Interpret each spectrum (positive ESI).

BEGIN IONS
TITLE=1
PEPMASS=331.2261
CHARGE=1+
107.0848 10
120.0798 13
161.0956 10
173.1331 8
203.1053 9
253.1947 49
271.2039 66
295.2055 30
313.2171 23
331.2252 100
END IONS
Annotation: Level 4: C21H31O3+. tR 1071 s.
Assigned peaks: m/z 331.2252 C21H31O3+ (precursor); m/z 313.2171 C21H29O2+; m/z 295.2055 C21H27O+; m/z 271.2039 C19H27O+; m/z 253.1947 C19H25+; m/z 203.1053 C13H15O2+; m/z 173.1331 C13H17+; m/z 161.0956 C11H13O+; m/z 107.0848 C8H11+

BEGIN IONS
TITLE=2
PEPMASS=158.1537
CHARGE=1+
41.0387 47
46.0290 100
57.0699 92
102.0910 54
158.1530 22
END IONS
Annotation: C9H20NO+; most likely C9H19NO as [M+H]+. No structure assigned. Estimated probability 0.99. tR 1130 s.
Assigned peaks: m/z 158.1530 C9H20NO+ (precursor); m/z 102.0910 C5H12NO+; m/z 57.0699 C4H9+; m/z 46.0290 CH4NO+; m/z 41.0387 C3H5+

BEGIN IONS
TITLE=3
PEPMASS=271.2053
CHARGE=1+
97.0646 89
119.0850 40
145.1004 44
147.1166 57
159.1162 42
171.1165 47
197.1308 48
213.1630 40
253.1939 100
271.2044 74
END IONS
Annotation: Ion formula C19H27O+; adduct and structure open. Estimated probability 1.00. tR 1110 s.
Assigned peaks: m/z 271.2044 C19H27O+ (precursor); m/z 253.1939 C19H25+; m/z 213.1630 C16H21+; m/z 197.1308 C15H17+; m/z 171.1165 C13H15+; m/z 159.1162 C12H15+; m/z 147.1166 C11H15+; m/z 145.1004 C11H13+; m/z 119.0850 C9H11+; m/z 97.0646 C6H9O+
Candidates, with the chance of each: CC12CCC3C(C=CC4=CCCCC43C)C1CCC2=O as [M+H]+ (0.25); Dehydroepiandrosterone, CC12CCC3C(CC=C4CC(O)CCC43C)C1CCC2=O as [M+H-H2O]+ (0.10); CC12CCC3C(C(O)C=C4CCCCC43C)C1CCC2=O as [M+H-H2O]+ (0.04); something else (0.61)

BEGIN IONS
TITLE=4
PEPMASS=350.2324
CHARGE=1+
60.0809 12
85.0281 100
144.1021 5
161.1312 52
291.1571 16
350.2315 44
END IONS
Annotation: Ion formula C20H32NO4+; adduct and structure open. Estimated probability 1.00. tR 1083 s.
Assigned peaks: m/z 350.2315 C20H32NO4+ (precursor); m/z 291.1571 C17H23O4+; m/z 161.1312 C12H17+; m/z 144.1021 C7H14NO2+; m/z 85.0281 C4H5O2+; m/z 60.0809 C3H10N+

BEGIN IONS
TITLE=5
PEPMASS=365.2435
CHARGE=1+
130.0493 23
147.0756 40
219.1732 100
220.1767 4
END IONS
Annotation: C20H33N2O4+; most likely C20H32N2O4 as [M+H]+. No structure assigned. Estimated probability 0.99. tR 1094 s.
Assigned peaks: m/z 219.1732 C15H23O+; m/z 147.0756 C5H11N2O3+; m/z 130.0493 C5H8NO3+
Candidates for C20H32N2O4 [M+H]+, with the chance of each: CC(C)(C)c1cc(CNC(CCC(N)=O)C(=O)O)cc(C(C)(C)C)c1O (in silico) (0.22); something else (0.78)

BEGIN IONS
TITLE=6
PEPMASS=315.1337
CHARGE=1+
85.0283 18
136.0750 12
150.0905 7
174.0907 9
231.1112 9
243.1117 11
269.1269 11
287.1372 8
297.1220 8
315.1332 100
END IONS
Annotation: C17H19N2O4+; most likely C17H18N2O4 as [M+H]+. No structure assigned. Estimated probability 0.76. tR 1077 s.
Assigned peaks: m/z 315.1332 C17H19N2O4+ (precursor); m/z 297.1220 C17H17N2O3+; m/z 287.1372 C16H19N2O3+; m/z 269.1269 C16H17N2O2+; m/z 243.1117 C14H15N2O2+; m/z 231.1112 C13H15N2O2+; m/z 174.0907 C11H12NO+; m/z 150.0905 C9H12NO+; m/z 136.0750 C8H10NO+; m/z 85.0283 C4H5O2+

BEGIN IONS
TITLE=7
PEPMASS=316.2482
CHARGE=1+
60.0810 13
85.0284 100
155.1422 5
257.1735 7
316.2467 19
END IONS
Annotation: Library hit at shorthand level: CAR 10:0 | C17H33NO4 | [M+H]+. The spectrum gives chain length, not branching or attachment site. tR 1154 s.
Assigned peaks: m/z 316.2467 C17H34NO4+ (precursor); m/z 257.1735 C14H25O4+; m/z 155.1422 C10H19O+; m/z 85.0284 C4H5O2+; m/z 60.0810 C3H10N+

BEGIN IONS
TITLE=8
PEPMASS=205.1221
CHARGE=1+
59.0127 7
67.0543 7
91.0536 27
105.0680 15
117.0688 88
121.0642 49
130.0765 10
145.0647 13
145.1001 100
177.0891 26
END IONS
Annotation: Ion formula C13H17O2+; adduct and structure open. Estimated probability 0.99. tR 1128 s.
Assigned peaks: m/z 145.1001 C11H13+; m/z 145.0647 C10H9O+; m/z 121.0642 C8H9O+; m/z 117.0688 C9H9+; m/z 91.0536 C7H7+; m/z 67.0543 C5H7+; m/z 59.0127 C2H3O2+

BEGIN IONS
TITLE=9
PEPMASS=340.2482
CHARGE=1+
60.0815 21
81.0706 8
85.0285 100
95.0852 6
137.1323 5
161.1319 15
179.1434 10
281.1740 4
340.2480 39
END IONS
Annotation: Level 3: CAR 12:2 | C19H33NO4 | [M+H]+. tR 1143 s.
Assigned peaks: m/z 340.2480 C19H34NO4+ (precursor); m/z 281.1740 C16H25O4+; m/z 179.1434 C12H19O+; m/z 161.1319 C12H17+; m/z 137.1323 C10H17+; m/z 95.0852 C7H11+; m/z 85.0285 C4H5O2+; m/z 81.0706 C6H9+; m/z 60.0815 C3H10N+

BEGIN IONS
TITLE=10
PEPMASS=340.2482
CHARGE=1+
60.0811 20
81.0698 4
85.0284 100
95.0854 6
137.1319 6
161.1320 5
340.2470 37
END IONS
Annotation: Fragments are those of a acylcarnitine. Mass fits CAR 12:2, C19H33NO4, as [M+H]+. tR 1179 s.
Assigned peaks: m/z 340.2470 C19H34NO4+ (precursor); m/z 161.1320 C12H17+; m/z 137.1319 C10H17+; m/z 95.0854 C7H11+; m/z 85.0284 C4H5O2+; m/z 81.0698 C6H9+; m/z 60.0811 C3H10N+

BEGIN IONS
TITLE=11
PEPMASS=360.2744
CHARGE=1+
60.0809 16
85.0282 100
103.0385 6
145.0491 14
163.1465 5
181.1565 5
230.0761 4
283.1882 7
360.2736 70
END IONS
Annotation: Fragments are those of a acylcarnitine. Mass fits CAR 12:0;O, C19H37NO5, as [M+H]+. tR 1183 s.
Assigned peaks: m/z 360.2736 C19H38NO5+ (precursor); m/z 283.1882 C16H27O4+; m/z 145.0491 C6H9O4+; m/z 103.0385 C4H7O3+; m/z 85.0282 C4H5O2+; m/z 60.0809 C3H10N+

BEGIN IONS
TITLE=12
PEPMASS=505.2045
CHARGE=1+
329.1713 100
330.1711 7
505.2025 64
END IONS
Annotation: C24H34NaO10+; most likely C24H34O10 as [M+Na]+. No structure assigned. Estimated probability 0.91. tR 1181 s.
Assigned peaks: m/z 505.2025 C24H34NaO10+ (precursor); m/z 329.1713 C18H26NaO4+

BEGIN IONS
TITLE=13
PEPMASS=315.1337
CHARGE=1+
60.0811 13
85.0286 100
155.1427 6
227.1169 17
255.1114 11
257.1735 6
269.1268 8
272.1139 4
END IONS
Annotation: Ion formula C17H19N2O4+; adduct and structure open. Estimated probability 0.97. tR 1147 s.
Assigned peaks: m/z 269.1268 C16H17N2O2+; m/z 255.1114 C15H15N2O2+; m/z 227.1169 C14H15N2O+; m/z 85.0286 C4H5O2+; m/z 60.0811 C3H10N+

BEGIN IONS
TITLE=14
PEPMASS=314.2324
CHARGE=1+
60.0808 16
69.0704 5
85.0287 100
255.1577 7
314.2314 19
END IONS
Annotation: Level 3: CAR 10:1 | C17H31NO4 | [M+H]+. The chain is known only by its carbons and double bonds. tR 1089 s.
Assigned peaks: m/z 314.2314 C17H32NO4+ (precursor); m/z 255.1577 C14H23O4+; m/z 85.0287 C4H5O2+; m/z 69.0704 C5H9+; m/z 60.0808 C3H10N+

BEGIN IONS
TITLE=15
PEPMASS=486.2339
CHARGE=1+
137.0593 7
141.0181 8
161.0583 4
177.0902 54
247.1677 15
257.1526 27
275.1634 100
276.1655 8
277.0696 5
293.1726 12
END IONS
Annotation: C23H36NO10+; most likely C23H32O10 as [M+NH4]+. No structure assigned. Estimated probability 0.97. tR 1114 s.
Assigned peaks: m/z 293.1726 C17H25O4+; m/z 275.1634 C17H23O3+; m/z 257.1526 C17H21O2+; m/z 247.1677 C16H23O2+; m/z 177.0902 C11H13O2+; m/z 141.0181 C6H5O4+; m/z 137.0593 C8H9O2+

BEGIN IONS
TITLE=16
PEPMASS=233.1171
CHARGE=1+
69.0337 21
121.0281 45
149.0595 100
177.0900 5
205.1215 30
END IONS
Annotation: Ion formula C14H17O3+; adduct and structure open. Estimated probability 1.00. tR 1111 s.
Assigned peaks: m/z 205.1215 C13H17O2+; m/z 177.0900 C11H13O2+; m/z 149.0595 C9H9O2+; m/z 121.0281 C7H5O2+; m/z 69.0337 C4H5O+

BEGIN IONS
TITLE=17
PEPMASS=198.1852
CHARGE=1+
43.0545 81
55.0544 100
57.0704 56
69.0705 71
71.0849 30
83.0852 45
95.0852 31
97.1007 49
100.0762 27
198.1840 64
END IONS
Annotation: C12H23NO, seen as [M+H]+. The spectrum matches Azacyclotridecan-2-one, O=C1CCCCCCCCCCCN1 (MSI level 2). tR 1176 s.
Assigned peaks: m/z 198.1840 C12H24NO+ (precursor); m/z 100.0762 C5H10NO+; m/z 97.1007 C7H13+; m/z 95.0852 C7H11+; m/z 83.0852 C6H11+; m/z 71.0849 C5H11+; m/z 69.0705 C5H9+; m/z 57.0704 C4H9+; m/z 55.0544 C4H7+; m/z 43.0545 C3H7+

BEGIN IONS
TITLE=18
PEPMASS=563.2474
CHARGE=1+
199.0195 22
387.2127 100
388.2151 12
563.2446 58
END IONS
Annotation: C27H40NaO11+; most likely C27H40O11 as [M+Na]+. No structure assigned. Estimated probability 0.98. tR 1078 s.
Assigned peaks: m/z 563.2446 C27H40NaO11+ (precursor); m/z 387.2127 C21H32NaO5+
Candidates for C27H40O11 [M+Na]+, with the chance of each: Tetrahydroaldosterone-3-glucuronide, CC12CCC(OC3OC(C(=O)O)C(O)C(O)C3O)CC1CCC1C2C2CC3(C(O)O2)C(C(=O)CO)CCC13 (0.17); CC12CCC(O)CC1CCC1C2C(=O)CC2(C)C1CCC2(O)C(=O)COC1OC(C(=O)O)C(O)C(O)C1O (0.12); something else (0.71)

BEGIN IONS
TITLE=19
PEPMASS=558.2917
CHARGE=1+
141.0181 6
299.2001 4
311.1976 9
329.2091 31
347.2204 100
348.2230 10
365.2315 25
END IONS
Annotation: C27H44NO11+; most likely C27H40O11 as [M+NH4]+. No structure assigned. Estimated probability 0.97. tR 1079 s.
Assigned peaks: m/z 365.2315 C21H33O5+; m/z 347.2204 C21H31O4+; m/z 329.2091 C21H29O3+; m/z 299.2001 C20H27O2+; m/z 141.0181 C6H5O4+
Candidates for C27H40O11 [M+NH4]+, with the chance of each: CC12CCC(OC3OC(C(=O)O)C(O)C(O)C3O)CC1CCC1C2C(=O)CC2(C)C1CCC2(O)C(=O)CO (0.38); CC12CCC(O)CC1CCC1C2C(=O)CC2(C)C1CCC2(O)C(=O)COC1OC(C(=O)O)C(O)C(O)C1O (0.21); Tetrahydroaldosterone-3-glucuronide, CC12CCC(OC3OC(C(=O)O)C(O)C(O)C3O)CC1CCC1C2C2CC3(C(O)O2)C(C(=O)CO)CCC13 (0.04); something else (0.37)

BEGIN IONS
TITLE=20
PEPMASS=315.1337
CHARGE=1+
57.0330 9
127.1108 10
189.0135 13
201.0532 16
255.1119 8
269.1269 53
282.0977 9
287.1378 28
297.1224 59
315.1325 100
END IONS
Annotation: C17H19N2O4+; most likely C17H18N2O4 as [M+H]+. No structure assigned. Estimated probability 0.79. tR 1123 s.
Assigned peaks: m/z 315.1325 C17H19N2O4+ (precursor); m/z 297.1224 C17H17N2O3+; m/z 287.1378 C16H19N2O3+; m/z 282.0977 C16H14N2O3+•; m/z 269.1269 C16H17N2O2+; m/z 255.1119 C15H15N2O2+; m/z 201.0532 C12H9O3+; m/z 57.0330 C3H5O+
Candidates for C17H18N2O4 [M+H]+, with the chance of each: C=CC1=C(C)C(=O)NC1=Cc1[nH]c(C=O)c(CCC(=O)O)c1C (0.21); C=CC1=C(C)C(=Cc2[nH]c(C=O)c(CCC(=O)O)c2C)NC1=O (0.04); something else (0.75)

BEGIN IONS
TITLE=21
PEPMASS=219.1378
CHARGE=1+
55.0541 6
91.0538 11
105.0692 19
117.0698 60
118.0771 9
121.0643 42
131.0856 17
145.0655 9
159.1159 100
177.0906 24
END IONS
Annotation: Ion formula C14H19O2+; adduct and structure open. Estimated probability 1.00. tR 1138 s.
Assigned peaks: m/z 177.0906 C11H13O2+; m/z 159.1159 C12H15+; m/z 145.0655 C10H9O+; m/z 131.0856 C10H11+; m/z 121.0643 C8H9O+; m/z 117.0698 C9H9+; m/z 105.0692 C8H9+; m/z 91.0538 C7H7+; m/z 55.0541 C4H7+

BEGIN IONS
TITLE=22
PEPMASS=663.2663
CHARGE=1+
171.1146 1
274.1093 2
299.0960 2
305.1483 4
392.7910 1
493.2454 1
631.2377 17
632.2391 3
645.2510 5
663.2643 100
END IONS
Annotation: No annotation. tR 1113 s.

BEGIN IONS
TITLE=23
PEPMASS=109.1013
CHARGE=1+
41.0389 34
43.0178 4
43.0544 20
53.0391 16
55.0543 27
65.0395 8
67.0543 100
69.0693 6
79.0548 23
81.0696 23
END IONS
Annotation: Ion formula C8H13+; adduct and structure open. Estimated probability 0.99. tR 1112 s.
Assigned peaks: m/z 81.0696 C6H9+; m/z 79.0548 C6H7+; m/z 69.0693 C5H9+; m/z 67.0543 C5H7+; m/z 55.0543 C4H7+; m/z 53.0391 C4H5+; m/z 43.0544 C3H7+; m/z 41.0389 C3H5+

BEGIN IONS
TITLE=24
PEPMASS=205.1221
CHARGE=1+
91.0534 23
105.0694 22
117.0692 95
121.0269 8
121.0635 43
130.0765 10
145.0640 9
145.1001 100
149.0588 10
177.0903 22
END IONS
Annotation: Ion formula C13H17O2+; adduct and structure open. Estimated probability 0.99. tR 1126 s.
Assigned peaks: m/z 177.0903 C11H13O2+; m/z 149.0588 C9H9O2+; m/z 145.1001 C11H13+; m/z 145.0640 C10H9O+; m/z 130.0765 C10H10+•; m/z 121.0635 C8H9O+; m/z 117.0692 C9H9+; m/z 105.0694 C8H9+; m/z 91.0534 C7H7+

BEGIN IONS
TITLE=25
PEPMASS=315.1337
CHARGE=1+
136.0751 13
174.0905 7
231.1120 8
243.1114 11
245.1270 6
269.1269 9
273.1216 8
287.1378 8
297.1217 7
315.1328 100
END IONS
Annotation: C17H19N2O4+; most likely C17H18N2O4 as [M+H]+. No structure assigned. Estimated probability 0.76. tR 1075 s.
Assigned peaks: m/z 315.1328 C17H19N2O4+ (precursor); m/z 297.1217 C17H17N2O3+; m/z 287.1378 C16H19N2O3+; m/z 273.1216 C15H17N2O3+; m/z 269.1269 C16H17N2O2+; m/z 245.1270 C14H17N2O2+; m/z 243.1114 C14H15N2O2+; m/z 231.1120 C13H15N2O2+; m/z 174.0905 C11H12NO+; m/z 136.0751 C8H10NO+

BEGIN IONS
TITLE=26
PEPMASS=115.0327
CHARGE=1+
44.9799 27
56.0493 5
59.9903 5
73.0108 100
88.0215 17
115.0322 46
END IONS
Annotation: C4H7N2S+; most likely C4H6N2S as [M+H]+. No structure assigned. Estimated probability 1.00. tR 1157 s.
Assigned peaks: m/z 115.0322 C4H7N2S+ (precursor); m/z 88.0215 C3H6NS+; m/z 73.0108 C3H5S+; m/z 59.9903 CH2NS+; m/z 56.0493 C3H6N+; m/z 44.9799 CHS+
Candidates for C4H6N2S [M+H]+, with the chance of each: 4-methyl-1,3-thiazol-2-amine, Cc1csc(N)n1 (0.25); 5-methyl-1,3-thiazol-2-amine, Cc1cnc(N)s1 (0.14); something else (0.61)

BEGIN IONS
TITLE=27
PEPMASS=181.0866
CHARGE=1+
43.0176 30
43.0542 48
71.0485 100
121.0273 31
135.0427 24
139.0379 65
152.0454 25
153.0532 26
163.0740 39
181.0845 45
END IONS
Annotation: C10H13O3+; most likely C10H12O3 as [M+H]+. No structure assigned. Estimated probability 0.78. tR 1162 s.
Assigned peaks: m/z 181.0845 C10H13O3+ (precursor); m/z 139.0379 C7H7O3+; m/z 121.0273 C7H5O2+; m/z 71.0485 C4H7O+; m/z 43.0542 C3H7+; m/z 43.0176 C2H3O+

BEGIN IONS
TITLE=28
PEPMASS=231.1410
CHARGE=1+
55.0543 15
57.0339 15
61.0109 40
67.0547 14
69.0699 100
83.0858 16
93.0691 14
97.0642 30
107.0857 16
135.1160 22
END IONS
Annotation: Ion formula C12H23O2S+; adduct and structure open. Estimated probability 0.99. tR 1067 s.
Assigned peaks: m/z 135.1160 C10H15+; m/z 107.0857 C8H11+; m/z 97.0642 C6H9O+; m/z 93.0691 C7H9+; m/z 83.0858 C6H11+; m/z 69.0699 C5H9+; m/z 67.0547 C5H7+; m/z 61.0109 C2H5S+; m/z 57.0339 C3H5O+; m/z 55.0543 C4H7+

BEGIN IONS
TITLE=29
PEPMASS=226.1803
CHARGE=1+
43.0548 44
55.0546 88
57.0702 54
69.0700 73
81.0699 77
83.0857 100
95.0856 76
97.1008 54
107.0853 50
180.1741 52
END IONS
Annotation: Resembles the [M+H-H2O]+ spectrum of FA 13:1;O2 (m/z 227.1642); the precursor differs by +HN -O. Ion formula C13H24NO2+. Most simply O replaced by NH (such as acid to amide), position undetermined. Treat the relationship as a lead only. tR 1173 s.
Assigned peaks: m/z 180.1741 C12H22N+; m/z 107.0853 C8H11+; m/z 97.1008 C7H13+; m/z 95.0856 C7H11+; m/z 83.0857 C6H11+; m/z 81.0699 C6H9+; m/z 69.0700 C5H9+; m/z 57.0702 C4H9+; m/z 55.0546 C4H7+

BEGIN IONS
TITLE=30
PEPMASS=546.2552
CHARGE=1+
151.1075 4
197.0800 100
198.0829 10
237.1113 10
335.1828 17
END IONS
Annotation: Unassigned. tR 1102 s.

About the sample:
Organism or sample type: Homo sapiens
MS platform: 6545 Q-TOF LC/MS
Study design: The study tests how chromatographic conditions affect compound identification in untargeted metabolomics of human samples. HILIC and reversed-phase LC were compared while varying injection volume, sample dilution, gradient length and iterative acquisition.
Study: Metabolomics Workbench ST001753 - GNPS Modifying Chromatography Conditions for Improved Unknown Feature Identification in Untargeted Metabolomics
